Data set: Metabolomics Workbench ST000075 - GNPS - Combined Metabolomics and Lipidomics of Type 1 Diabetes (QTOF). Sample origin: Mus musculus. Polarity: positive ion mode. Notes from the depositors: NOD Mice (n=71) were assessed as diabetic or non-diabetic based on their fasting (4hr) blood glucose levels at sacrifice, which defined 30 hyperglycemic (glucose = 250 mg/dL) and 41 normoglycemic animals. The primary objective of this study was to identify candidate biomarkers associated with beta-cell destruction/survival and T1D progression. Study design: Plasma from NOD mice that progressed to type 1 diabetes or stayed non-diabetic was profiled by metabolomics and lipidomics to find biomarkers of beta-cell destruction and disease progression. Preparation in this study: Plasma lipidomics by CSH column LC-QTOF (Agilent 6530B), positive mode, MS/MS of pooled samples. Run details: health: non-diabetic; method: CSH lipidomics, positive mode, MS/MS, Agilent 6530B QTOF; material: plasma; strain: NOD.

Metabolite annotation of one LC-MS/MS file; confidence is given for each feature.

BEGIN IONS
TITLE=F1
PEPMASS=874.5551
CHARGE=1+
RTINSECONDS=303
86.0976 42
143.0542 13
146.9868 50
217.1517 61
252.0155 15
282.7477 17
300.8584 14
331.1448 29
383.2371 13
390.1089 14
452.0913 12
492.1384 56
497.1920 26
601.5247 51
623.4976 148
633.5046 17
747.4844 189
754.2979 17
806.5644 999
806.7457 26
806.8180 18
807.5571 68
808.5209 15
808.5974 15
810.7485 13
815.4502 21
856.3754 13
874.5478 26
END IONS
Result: Not annotated.

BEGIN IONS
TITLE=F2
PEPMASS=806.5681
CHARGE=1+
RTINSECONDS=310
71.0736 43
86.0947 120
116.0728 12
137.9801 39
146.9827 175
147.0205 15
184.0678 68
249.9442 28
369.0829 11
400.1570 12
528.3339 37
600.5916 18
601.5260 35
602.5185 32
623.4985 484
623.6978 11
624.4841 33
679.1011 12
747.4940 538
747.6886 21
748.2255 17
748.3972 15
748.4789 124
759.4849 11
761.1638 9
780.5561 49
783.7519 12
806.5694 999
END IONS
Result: The ion is C44H82NNaO8P+. Likely class: Glycerophospholipids.
Peaks:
  806.5694: C44H82NNaO8P+ (precursor)
  747.4940: C41H73NaO8P+ (loss of C3H9N)
  137.9801: C3HNNaO4+

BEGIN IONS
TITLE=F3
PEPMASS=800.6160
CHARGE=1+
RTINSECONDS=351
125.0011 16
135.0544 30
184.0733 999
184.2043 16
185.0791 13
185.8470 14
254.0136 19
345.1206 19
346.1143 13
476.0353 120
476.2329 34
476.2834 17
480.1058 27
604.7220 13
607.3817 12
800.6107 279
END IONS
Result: The ion is C45H87NO8P+. Likely class: Glycerophospholipids.
Peaks:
  800.6107: C45H87NO8P+ (precursor)
  184.0733: C5H15NO4P+
